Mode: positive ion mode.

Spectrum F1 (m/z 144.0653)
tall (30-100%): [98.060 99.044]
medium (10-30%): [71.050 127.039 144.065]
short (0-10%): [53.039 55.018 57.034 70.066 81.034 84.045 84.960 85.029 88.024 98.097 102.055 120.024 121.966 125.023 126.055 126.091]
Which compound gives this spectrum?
The ion is C6H10NO3+. tR 40 s. CE 30.

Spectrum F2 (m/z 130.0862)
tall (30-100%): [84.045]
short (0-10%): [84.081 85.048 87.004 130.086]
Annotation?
The ion is C6H12NO2+. tR 41 s. CE 30.

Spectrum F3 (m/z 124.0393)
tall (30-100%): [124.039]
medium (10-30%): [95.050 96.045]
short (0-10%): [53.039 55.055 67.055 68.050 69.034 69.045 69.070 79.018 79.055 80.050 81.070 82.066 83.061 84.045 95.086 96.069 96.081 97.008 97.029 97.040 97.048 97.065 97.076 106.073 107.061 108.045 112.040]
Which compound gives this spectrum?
The ion is C6H6NO2+. tR 42 s. CE 30.
Chance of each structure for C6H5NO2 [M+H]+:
  nicotinic acid, O=C(O)c1cccnc1 30%
  other 70%

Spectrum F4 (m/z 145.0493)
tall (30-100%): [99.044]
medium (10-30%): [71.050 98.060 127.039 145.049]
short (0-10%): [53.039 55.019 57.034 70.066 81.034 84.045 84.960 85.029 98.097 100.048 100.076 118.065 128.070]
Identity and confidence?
The ion is C6H9O4+. tR 57 s. CE 30.

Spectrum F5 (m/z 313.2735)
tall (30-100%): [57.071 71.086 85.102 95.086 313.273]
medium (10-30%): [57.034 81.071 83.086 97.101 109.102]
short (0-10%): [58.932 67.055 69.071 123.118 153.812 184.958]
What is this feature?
[M+H-H2O]+ of MG 16:0, C19H38O4. tR 64 s. CE 30.

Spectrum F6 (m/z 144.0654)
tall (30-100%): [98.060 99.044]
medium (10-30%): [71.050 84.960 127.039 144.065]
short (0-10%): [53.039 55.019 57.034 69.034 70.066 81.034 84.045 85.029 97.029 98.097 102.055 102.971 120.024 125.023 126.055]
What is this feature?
The ion is C6H10NO3+. tR 65 s. CE 30.

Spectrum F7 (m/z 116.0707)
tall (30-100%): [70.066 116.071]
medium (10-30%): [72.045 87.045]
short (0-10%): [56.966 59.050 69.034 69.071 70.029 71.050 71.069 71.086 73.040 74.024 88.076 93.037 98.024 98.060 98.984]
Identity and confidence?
The ion is C5H10NO2+. Likely class: Carboxylic acids and derivatives. tR 66 s. CE 30.

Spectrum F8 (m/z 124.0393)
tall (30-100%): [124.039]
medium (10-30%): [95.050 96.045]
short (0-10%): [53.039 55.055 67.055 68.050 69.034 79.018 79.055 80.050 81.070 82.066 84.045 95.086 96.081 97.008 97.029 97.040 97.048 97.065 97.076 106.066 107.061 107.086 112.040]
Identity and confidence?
The ion is C6H6NO2+. tR 66 s. CE 30.
Chance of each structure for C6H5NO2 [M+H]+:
  nicotinic acid, O=C(O)c1cccnc1 30%
  other 70%

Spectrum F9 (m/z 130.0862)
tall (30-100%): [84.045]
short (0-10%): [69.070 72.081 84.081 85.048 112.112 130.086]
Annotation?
The ion is C6H12NO2+. tR 67 s. CE 30.

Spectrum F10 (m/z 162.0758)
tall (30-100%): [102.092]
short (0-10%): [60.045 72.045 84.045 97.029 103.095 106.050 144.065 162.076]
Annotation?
The ion is C6H12NO4+. tR 83 s. CE 30.
Chance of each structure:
  Glucosamine, NC1C(O)OC(CO)C(O)C1O as [M+H-H2O]+ 22%
  2-amino-6-(hydroxymethyl)oxane-3,4,5-triol, NC1OC(CO)C(O)C(O)C1O as [M+H-H2O]+ 11%
  3-amino-3-deoxy-glucopyranose, NC1C(O)C(O)OC(CO)C1O as [M+H-H2O]+ 7%
  3-amino-6,8-dioxabicyclo[3.2.1]octane-2,4-diol, NC1C(O)C2COC(O2)C1O as [M+H]+ 5%
  other 55%

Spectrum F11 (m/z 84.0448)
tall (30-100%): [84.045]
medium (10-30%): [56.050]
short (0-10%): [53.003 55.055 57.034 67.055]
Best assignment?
Unknown. tR 113 s. CE 30.

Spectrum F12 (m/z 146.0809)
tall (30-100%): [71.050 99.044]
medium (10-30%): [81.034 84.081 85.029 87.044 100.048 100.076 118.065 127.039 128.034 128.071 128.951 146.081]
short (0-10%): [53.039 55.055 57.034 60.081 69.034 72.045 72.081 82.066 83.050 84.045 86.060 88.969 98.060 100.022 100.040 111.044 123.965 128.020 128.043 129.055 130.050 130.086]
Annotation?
The ion is C6H12NO3+. tR 118 s. CE 30.

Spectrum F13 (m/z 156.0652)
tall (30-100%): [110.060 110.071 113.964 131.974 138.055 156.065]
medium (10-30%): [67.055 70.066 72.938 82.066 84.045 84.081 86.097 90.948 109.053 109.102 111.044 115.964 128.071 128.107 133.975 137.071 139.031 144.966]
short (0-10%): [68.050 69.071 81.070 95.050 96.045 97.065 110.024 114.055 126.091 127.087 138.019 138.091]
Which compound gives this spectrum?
The ion is C7H10NO3+. Another ion of the same compound would help confirm this. tR 121 s. CE 30.

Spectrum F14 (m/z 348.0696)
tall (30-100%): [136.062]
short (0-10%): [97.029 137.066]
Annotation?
adenosine 5'-monophosphate, Nc1ncnc2c1ncn2C1OC(COP(=O)(O)O)C(O)C1O or a close isomer (C10H14N5O7P, [M+H]+). Likely class: Purine nucleotides. tR 122 s. CE 30.
Chance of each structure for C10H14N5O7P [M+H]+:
  adenosine 5'-monophosphate, Nc1ncnc2c1ncn2C1OC(COP(=O)(O)O)C(O)C1O 41%
  2'-Adenylic acid, Nc1ncnc2c1ncn2C1OC(CO)C(O)C1OP(=O)(O)O 5%
  3'-AMP, Nc1ncnc2c1ncn2C1OC(CO)C(OP(=O)(O)O)C1O 4%
  7-(5-O-phosphono-ribofuranosyl)-7H-purin-2-amine, N=c1nc2ncn(C3OC(COP(=O)(O)O)C(O)C3O)c2c[nH]1 3%
  other 47%

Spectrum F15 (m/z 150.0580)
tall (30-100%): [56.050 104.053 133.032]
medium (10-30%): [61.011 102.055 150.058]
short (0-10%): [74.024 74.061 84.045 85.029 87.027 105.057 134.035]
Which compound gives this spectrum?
C5H11NO2S, seen as [M+H]+. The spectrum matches Methionine, CSCCC(N)C(=O)O (MSI level 2). (Organic acids and derivatives / Carboxylic acids and derivatives). tR 124 s. CE 30.

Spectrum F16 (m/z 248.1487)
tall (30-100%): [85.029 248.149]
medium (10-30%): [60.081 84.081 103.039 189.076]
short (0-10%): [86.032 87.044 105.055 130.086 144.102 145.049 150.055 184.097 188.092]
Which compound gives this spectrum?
Lipid: CAR 4:0;O (C11H21NO5, [M+H]+). tR 125 s. CE 30.

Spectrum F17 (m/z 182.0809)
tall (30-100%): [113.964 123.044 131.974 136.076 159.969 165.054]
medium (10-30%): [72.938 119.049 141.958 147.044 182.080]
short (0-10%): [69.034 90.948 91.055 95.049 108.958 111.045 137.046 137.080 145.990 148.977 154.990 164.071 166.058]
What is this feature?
Best structure, with high confidence: Tyrosine, NC(Cc1ccc(O)cc1)C(=O)O (C9H11NO3, [M+H]+). Likely class: Carboxylic acids and derivatives. tR 138 s. CE 30.
Chance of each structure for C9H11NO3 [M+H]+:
  Tyrosine, NC(Cc1ccc(O)cc1)C(=O)O 94%
  other 6%

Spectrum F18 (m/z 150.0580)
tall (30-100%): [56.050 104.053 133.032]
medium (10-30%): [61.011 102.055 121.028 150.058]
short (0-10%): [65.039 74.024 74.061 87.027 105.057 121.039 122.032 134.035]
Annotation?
Neutral formula C5H11NO2S ([M+H]+); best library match Methionine, SMILES CSCCC(N)C(=O)O. Class: Organic acids and derivatives / Carboxylic acids and derivatives. tR 149 s. CE 30.

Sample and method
Organism or sample type: Mus musculus
Instrument: Thermo Q Exactive Orbitrap
Study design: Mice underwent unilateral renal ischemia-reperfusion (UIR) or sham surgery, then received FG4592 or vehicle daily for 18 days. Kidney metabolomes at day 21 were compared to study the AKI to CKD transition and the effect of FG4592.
Run details: time: day 21 after surgery; strain: C57BL/6; material: kidney; treatment: unilateral ischemia-reperfusion (UIR); method: positive mode
Title: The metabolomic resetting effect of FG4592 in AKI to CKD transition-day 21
